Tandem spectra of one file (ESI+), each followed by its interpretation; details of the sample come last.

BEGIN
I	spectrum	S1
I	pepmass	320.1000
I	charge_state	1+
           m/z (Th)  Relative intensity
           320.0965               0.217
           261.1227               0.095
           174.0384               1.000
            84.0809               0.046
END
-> No annotation. Observed at 27 s.

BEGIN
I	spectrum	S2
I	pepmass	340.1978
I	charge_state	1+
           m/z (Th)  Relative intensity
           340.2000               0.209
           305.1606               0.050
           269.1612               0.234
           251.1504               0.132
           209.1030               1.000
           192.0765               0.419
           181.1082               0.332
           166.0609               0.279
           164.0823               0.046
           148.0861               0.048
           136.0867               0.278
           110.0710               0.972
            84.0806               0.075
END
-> Ion C15H26N5O4+, likely [M+H]+ of C15H25N5O4; structure open. Class: Polypeptides. Observed at 26 s.
Possible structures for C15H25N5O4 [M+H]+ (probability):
- CCC(C)C(NC(=O)C(Cc1cnc[nH]1)NC(=O)C(C)N)C(=O)O 14%
- CC(C)CC(NC(=O)C(Cc1cnc[nH]1)NC(=O)C(C)N)C(=O)O 13%
- something else 73%
Peak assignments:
- 84.0806 = C5H10N+
- 110.0710 = C5H8N3+
- 136.0867 = C7H10N3+
- 148.0861 = C8H10N3+ (C7H16N2O4 lost)
- 164.0823 = C8H10N3O+ (C7H16N2O3 lost)
- 166.0609 = C7H8N3O2+ (C8H18N2O2 lost)
- 181.1082 = C8H13N4O+ (C7H13NO3 lost)
- 192.0765 = C9H10N3O2+ (C6H16N2O2 lost)
- 209.1030 = C9H13N4O2+ (C6H13NO2 lost)
- 251.1504 = C12H19N4O2+ (C3H7NO2 lost)
- 269.1612 = C12H21N4O3+ (C3H5NO lost)
- 305.1606 = C15H21N4O3+ (H2O + NH3 lost)
- 340.2000 = precursor

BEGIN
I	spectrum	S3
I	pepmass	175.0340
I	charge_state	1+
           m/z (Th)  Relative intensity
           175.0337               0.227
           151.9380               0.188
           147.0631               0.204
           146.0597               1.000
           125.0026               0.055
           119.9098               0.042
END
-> Unassigned. Observed at 71 s.

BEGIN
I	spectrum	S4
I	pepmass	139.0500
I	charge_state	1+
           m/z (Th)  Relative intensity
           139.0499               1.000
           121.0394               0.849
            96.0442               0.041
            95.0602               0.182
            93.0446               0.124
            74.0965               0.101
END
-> [M+H]+, C6H6N2O2, O=C(O)C=Cc1c[nH]cn1, Urocanic acid [level 2] Isomers are not excluded. Observed at 17 s.
Peak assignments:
- 93.0446 = C5H5N2+ (CH2O2 lost)
- 95.0602 = C5H7N2+ (CO2 lost)
- 121.0394 = C6H5N2O+ (H2O lost)
- 139.0499 = precursor

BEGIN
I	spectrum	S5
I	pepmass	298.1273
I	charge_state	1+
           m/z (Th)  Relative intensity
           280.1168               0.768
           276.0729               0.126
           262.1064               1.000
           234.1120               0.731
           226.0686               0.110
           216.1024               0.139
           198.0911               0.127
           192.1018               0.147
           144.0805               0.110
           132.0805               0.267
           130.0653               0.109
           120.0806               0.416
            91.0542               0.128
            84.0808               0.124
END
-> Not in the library, but it fragments like a known compound (O=CC(NC(Cc1ccccc1)C(=O)O)C(O)C(O)C(O)CO) offset by -30.0106 = -CH2O. 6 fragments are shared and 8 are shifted. Ion C14H20NO6+, neutral C14H19NO6. Treat the relationship as a lead only. Observed at 32 s.
Peak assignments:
- 91.0542 = C7H7+
- 120.0806 = C8H10N+ (C6H10O6 lost)
- 130.0653 = C9H8N+ (C5H12O6 lost)
- 132.0805 = C9H10N+ (C5H10O6 lost)
- 144.0805 = C10H10N+ (C4H10O6 lost)
- 192.1018 = C11H14NO2+ (C3H6O4 lost)
- 198.0911 = C13H12NO+ (CH8O5 lost)
- 216.1024 = C13H14NO2+ (CH6O4 lost)
- 234.1120 = C13H16NO3+ (CH2O2 + H2O lost)
- 262.1064 = C14H16NO4+ (2 H2O lost)
- 280.1168 = C14H18NO5+ (H2O lost)

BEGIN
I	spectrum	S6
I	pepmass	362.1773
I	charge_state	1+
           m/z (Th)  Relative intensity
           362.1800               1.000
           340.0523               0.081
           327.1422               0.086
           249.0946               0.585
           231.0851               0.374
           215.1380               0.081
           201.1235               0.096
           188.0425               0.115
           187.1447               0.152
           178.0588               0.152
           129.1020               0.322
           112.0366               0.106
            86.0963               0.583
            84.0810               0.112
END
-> Ion C15H25N5NaO4+, likely [M+Na]+ of C15H25N5O4; structure open. Observed at 28 s.
Peak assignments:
- 84.0810 = C5H10N+
- 86.0963 = C5H12N+
- 112.0366 = C3H7NNaO2+
- 129.1020 = C6H13N2O+
- 178.0588 = C6H9N3NaO2+ (C9H16N2O2 lost)
- 188.0425 = C7H7N3NaO2+ (C8H18N2O2 lost)
- 201.1235 = C9H17N2O3+ (C6H8N3NaO lost)
- 215.1380 = C10H19N2O3+ (C5H6N3NaO lost)
- 231.0851 = C9H12N4NaO2+ (C6H13NO2 lost)
- 249.0946 = C9H14N4NaO3+ (C6H11NO lost)
- 362.1800 = precursor

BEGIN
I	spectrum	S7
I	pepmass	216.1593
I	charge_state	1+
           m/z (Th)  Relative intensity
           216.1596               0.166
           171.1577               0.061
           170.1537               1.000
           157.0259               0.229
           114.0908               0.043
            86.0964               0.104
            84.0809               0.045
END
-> Ion C11H22NO3+, likely [M+H]+ of C11H21NO3; structure open. Class: Carboxylic acids and derivatives. Observed at 70 s.
Possible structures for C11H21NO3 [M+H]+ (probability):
- CCC(C)C(NC(C)CC(C)=O)C(=O)O 23%
- CC(=O)CC(C)NC(CC(C)C)C(=O)O 11%
- something else 66%
Peak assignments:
- 84.0809 = C5H10N+ (C6H12O3 lost)
- 86.0964 = C5H12N+ (C6H10O3 lost)
- 114.0908 = C6H12NO+ (C5H10O2 lost)
- 170.1537 = C10H20NO+ (CH2O2 lost)
- 216.1596 = precursor

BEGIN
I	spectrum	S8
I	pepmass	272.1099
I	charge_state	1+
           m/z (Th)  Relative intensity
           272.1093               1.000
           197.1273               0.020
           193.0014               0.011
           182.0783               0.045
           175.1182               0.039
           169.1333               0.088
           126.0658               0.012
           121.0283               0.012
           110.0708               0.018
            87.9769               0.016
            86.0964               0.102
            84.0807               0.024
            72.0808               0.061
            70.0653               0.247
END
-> Composition C10H19NNaO6+; not identified further. This ion alone may not settle the call. Observed at 22 s.
Peak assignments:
- 70.0653 = C4H8N+
- 72.0808 = C4H10N+
- 84.0807 = C5H10N+ (C5H9NaO6 lost)
- 86.0964 = C5H12N+ (C5H7NaO6 lost)
- 121.0283 = C7H5O2+ (C3H14NNaO4 lost)
- 182.0783 = C7H13NNaO3+ (C3H6O3 lost)
- 272.1093 = precursor

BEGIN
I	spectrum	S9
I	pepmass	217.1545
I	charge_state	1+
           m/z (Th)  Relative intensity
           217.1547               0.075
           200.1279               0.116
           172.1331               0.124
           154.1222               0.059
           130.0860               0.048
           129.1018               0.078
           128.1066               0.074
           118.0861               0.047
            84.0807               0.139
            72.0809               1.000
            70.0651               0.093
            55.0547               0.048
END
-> Ion C10H21N2O3+, likely [M+H]+ of C10H20N2O3; structure open. Observed at 27 s.
Possible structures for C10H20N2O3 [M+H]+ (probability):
- Valylvaline, CC(C)C(N)C(=O)NC(C(=O)O)C(C)C 24%
- something else 76%
Peak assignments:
- 55.0547 = C4H7+ (C6H14N2O3 lost)
- 70.0651 = C4H8N+ (C6H13NO3 lost)
- 72.0809 = C4H10N+ (C6H11NO3 lost)
- 84.0807 = C5H10N+ (C5H11NO3 lost)
- 118.0861 = C5H12NO2+ (C5H9NO lost)
- 128.1066 = C7H14NO+ (C3H7NO2 lost)
- 129.1018 = C6H13N2O+ (C4H8O2 lost)
- 130.0860 = C6H12NO2+ (C4H9NO lost)
- 154.1222 = C9H16NO+ (CH5NO2 lost)
- 172.1331 = C9H18NO2+ (CH3NO lost)
- 200.1279 = C10H18NO3+ (NH3 lost)
- 217.1547 = precursor

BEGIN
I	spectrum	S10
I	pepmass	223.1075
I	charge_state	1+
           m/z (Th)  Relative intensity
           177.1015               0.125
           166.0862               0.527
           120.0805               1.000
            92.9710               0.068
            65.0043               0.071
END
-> Glycyl-phenylalanine, NCC(=O)NC(Cc1ccccc1)C(=O)O or a close isomer (C11H14N2O3, [M+H]+). Observed at 50 s.
Possible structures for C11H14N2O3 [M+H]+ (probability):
- Glycyl-phenylalanine, NCC(=O)NC(Cc1ccccc1)C(=O)O 93%
- something else 7%
Peak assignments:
- 120.0805 = C8H10N+ (C3H5NO3 lost)
- 166.0862 = C9H12NO2+ (C2H3NO lost)
- 177.1015 = C10H13N2O+ (CH2O2 lost)

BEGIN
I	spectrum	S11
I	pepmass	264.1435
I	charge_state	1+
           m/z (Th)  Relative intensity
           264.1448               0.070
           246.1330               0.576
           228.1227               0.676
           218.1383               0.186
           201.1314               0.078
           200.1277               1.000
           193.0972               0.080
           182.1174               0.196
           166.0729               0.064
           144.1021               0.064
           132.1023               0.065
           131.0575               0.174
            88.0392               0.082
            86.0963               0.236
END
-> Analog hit: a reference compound | CC(C)CC(NC(C=O)C(O)C(O)C(O)CO)C(=O)O | [M+H]+ | delta -30.0106 | -CH2O. (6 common, 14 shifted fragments) Ion C11H22NO6+, neutral C11H21NO6. The link is tentative. Observed at 24 s.
Peak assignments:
- 86.0963 = C5H12N+ (C6H10O6 lost)
- 88.0392 = C3H6NO2+ (C8H16O4 lost)
- 132.1023 = C6H14NO2+ (C5H8O4 lost)
- 144.1021 = C7H14NO2+ (C4H8O4 lost)
- 182.1174 = C10H16NO2+ (CH6O4 lost)
- 200.1277 = C10H18NO3+ (CH2O2 + H2O lost)
- 218.1383 = C10H20NO4+ (CH2O2 lost)
- 228.1227 = C11H18NO4+ (2 H2O lost)
- 246.1330 = C11H20NO5+ (H2O lost)
- 264.1448 = precursor

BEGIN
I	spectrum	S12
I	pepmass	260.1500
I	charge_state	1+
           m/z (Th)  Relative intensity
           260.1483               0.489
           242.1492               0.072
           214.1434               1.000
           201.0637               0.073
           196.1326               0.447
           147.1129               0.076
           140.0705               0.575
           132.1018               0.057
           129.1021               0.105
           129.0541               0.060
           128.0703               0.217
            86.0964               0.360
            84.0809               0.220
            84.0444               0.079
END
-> Ion C12H22NO5+, likely [M+H]+ of C12H21NO5; structure open. Observed at 39 s.
Possible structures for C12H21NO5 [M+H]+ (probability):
- CC(=O)C(CCC(=O)O)NC(CC(C)C)C(=O)O (in silico) 10%
- something else 90%
Peak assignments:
- 84.0444 = C4H6NO+ (C8H16O4 lost)
- 84.0809 = C5H10N+ (C7H12O5 lost)
- 86.0964 = C5H12N+ (C7H10O5 lost)
- 128.0703 = C6H10NO2+ (C6H12O3 lost)
- 129.0541 = C6H9O3+ (C6H13NO2 lost)
- 132.1018 = C6H14NO2+ (C6H8O3 lost)
- 140.0705 = C7H10NO2+ (C5H12O3 lost)
- 196.1326 = C11H18NO2+ (CH2O2 + H2O lost)
- 214.1434 = C11H20NO3+ (CH2O2 lost)
- 260.1483 = precursor

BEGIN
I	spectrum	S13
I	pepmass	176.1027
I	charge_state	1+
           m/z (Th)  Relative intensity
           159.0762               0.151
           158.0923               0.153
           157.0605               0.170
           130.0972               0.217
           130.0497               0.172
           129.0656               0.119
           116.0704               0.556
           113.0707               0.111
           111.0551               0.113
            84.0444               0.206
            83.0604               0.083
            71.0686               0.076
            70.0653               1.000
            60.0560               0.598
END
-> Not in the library, but it fragments like Arginine (N=C(N)NCCCC(N)C(=O)O) offset by +0.9840 = +O -HN. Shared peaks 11, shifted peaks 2. Formula C6H13N3O3, [M+H]+. The link is tentative. Observed at 18 s.
Peak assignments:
- 70.0653 = C4H8N+ (C2H6N2O3 lost)
- 113.0707 = C5H9N2O+ (CH5NO2 lost)
- 116.0704 = C5H10NO2+ (CH4N2O lost)
- 130.0972 = C5H12N3O+ (CH2O2 lost)
- 158.0923 = C6H12N3O2+ (H2O lost)
- 159.0762 = C6H11N2O3+ (NH3 lost)

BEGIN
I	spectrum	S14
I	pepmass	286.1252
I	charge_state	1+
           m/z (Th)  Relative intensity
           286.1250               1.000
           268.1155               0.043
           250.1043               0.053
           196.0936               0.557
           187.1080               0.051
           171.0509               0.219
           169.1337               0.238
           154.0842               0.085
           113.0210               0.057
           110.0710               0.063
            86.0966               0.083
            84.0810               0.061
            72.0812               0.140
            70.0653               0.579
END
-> Composition C11H21NNaO6+; not identified further. Observed at 24 s.
Peak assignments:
- 70.0653 = C4H8N+
- 72.0812 = C4H10N+
- 84.0810 = C5H10N+
- 86.0966 = C5H12N+
- 113.0210 = C3H6NaO3+ (C8H15NO3 lost)
- 154.0842 = C6H13NNaO2+ (C5H8O4 lost)
- 196.0936 = C8H15NNaO3+ (C3H6O3 lost)
- 268.1155 = C11H19NNaO5+ (H2O lost)
- 286.1250 = precursor

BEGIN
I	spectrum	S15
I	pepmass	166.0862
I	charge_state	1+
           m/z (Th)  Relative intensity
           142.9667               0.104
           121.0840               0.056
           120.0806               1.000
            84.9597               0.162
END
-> Composition C9H12NO2+; not identified further. Class: Carboxylic acids and derivatives. Observed at 38 s.
Peak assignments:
- 120.0806 = C8H10N+ (CH2O2 lost)

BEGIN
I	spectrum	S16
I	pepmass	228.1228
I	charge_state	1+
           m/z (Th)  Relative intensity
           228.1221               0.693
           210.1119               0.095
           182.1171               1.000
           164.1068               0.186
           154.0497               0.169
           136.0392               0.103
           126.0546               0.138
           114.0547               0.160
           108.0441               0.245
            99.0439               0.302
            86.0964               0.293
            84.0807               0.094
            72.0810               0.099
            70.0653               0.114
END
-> Composition C11H18NO4+; not identified further. Observed at 24 s.
Peak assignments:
- 70.0653 = C4H8N+ (C7H10O4 lost)
- 72.0810 = C4H10N+ (C7H8O4 lost)
- 84.0807 = C5H10N+ (C6H8O4 lost)
- 86.0964 = C5H12N+ (C6H6O4 lost)
- 99.0439 = C5H7O2+ (C6H11NO2 lost)
- 108.0441 = C6H6NO+ (C5H12O3 lost)
- 114.0547 = C5H8NO2+ (C6H10O2 lost)
- 126.0546 = C6H8NO2+ (C5H10O2 lost)
- 154.0497 = C7H8NO3+ (C4H10O lost)
- 164.1068 = C10H14NO+ (CH2O2 + H2O lost)
- 182.1171 = C10H16NO2+ (CH2O2 lost)
- 210.1119 = C11H16NO3+ (H2O lost)
- 228.1221 = precursor

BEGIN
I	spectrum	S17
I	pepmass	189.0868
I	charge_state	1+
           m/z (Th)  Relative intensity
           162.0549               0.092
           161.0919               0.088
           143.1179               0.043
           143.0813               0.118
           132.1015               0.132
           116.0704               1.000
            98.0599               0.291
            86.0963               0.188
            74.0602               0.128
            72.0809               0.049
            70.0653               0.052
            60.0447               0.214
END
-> Composition C7H13N2O4+; not identified further. Observed at 43 s.
Peak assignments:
- 60.0447 = C2H6NO+ (C5H7NO3 lost)
- 70.0653 = C4H8N+ (C3H5NO4 lost)
- 72.0809 = C4H10N+ (C3H3NO4 lost)
- 74.0602 = C3H8NO+ (C4H5NO3 lost)
- 86.0963 = C5H12N+ (C2HNO4 lost)
- 98.0599 = C5H8NO+ (C2H5NO3 lost)
- 116.0704 = C5H10NO2+ (C2H3NO2 lost)
- 143.0813 = C6H11N2O2+ (CH2O2 lost)
- 161.0919 = C6H13N2O3+ (CO lost)

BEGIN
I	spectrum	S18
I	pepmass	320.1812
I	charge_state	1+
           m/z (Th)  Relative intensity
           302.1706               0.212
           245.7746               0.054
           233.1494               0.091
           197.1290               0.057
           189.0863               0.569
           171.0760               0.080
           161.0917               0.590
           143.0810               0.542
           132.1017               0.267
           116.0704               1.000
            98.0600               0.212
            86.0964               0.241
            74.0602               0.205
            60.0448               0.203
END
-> Ion C13H26N3O6+, likely [M+H]+ of C13H25N3O6; structure open. Observed at 42 s.
Possible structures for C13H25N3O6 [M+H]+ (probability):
- Ser-Thr-Ile, CCC(C)C(NC(=O)C(NC(=O)C(N)CO)C(C)O)C(=O)O 11%
- Ser-Thr-Leu, CC(C)CC(NC(=O)C(NC(=O)C(N)CO)C(C)O)C(=O)O 10%
- something else 79%
Peak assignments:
- 60.0448 = C2H6NO+
- 74.0602 = C3H8NO+
- 86.0964 = C5H12N+
- 98.0600 = C5H8NO+
- 116.0704 = C5H10NO2+
- 132.1017 = C6H14NO2+ (C7H12N2O4 lost)
- 143.0810 = C6H11N2O2+ (C7H15NO4 lost)
- 161.0917 = C6H13N2O3+ (C7H13NO3 lost)
- 171.0760 = C7H11N2O3+ (C6H15NO3 lost)
- 189.0863 = C7H13N2O4+ (C6H13NO2 lost)
- 197.1290 = C10H17N2O2+ (C3H9NO4 lost)
- 233.1494 = C10H21N2O4+ (C3H5NO2 lost)
- 302.1706 = C13H24N3O5+ (H2O lost)

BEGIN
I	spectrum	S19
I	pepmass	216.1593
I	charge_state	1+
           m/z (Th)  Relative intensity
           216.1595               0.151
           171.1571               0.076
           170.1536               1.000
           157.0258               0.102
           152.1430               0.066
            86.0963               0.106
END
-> Ion C11H22NO3+, likely [M+H]+ of C11H21NO3; structure open. Observed at 49 s.
Possible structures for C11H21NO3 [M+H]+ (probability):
- CCC(C)C(NC(C)CC(C)=O)C(=O)O 23%
- CC(=O)CC(C)NC(CC(C)C)C(=O)O 11%
- something else 66%
Peak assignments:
- 86.0963 = C5H12N+ (C6H10O3 lost)
- 152.1430 = C10H18N+ (CH2O2 + H2O lost)
- 170.1536 = C10H20NO+ (CH2O2 lost)
- 216.1595 = precursor

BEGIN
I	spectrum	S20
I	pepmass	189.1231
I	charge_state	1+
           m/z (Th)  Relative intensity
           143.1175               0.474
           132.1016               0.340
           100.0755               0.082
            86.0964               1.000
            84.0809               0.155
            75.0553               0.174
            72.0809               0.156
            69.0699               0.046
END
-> Ion C8H17N2O3+, likely [M+H]+ of C8H16N2O3; structure open. Class: Carboxylic acids and derivatives. Observed at 33 s.
Possible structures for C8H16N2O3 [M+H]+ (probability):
- Gly-Ile, CCC(C)C(NC(=O)CN)C(=O)O 15%
- Gly-Leu, CC(C)CC(NC(=O)CN)C(=O)O 12%
- something else 73%
Peak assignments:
- 69.0699 = C5H9+ (C3H8N2O3 lost)
- 72.0809 = C4H10N+ (C4H7NO3 lost)
- 75.0553 = C2H7N2O+ (C6H10O2 lost)
- 84.0809 = C5H10N+ (C3H7NO3 lost)
- 86.0964 = C5H12N+ (C3H5NO3 lost)
- 100.0755 = C5H10NO+ (C3H7NO2 lost)
- 132.1016 = C6H14NO2+ (C2H3NO lost)
- 143.1175 = C7H15N2O+ (CH2O2 lost)

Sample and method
Sample origin: Rattus
Acquired on: Q Exactive
Preparation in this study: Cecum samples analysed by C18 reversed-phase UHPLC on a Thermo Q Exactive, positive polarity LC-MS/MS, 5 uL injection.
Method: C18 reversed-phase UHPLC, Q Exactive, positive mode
Material: cecum
Project: SEED - Rat Cecum
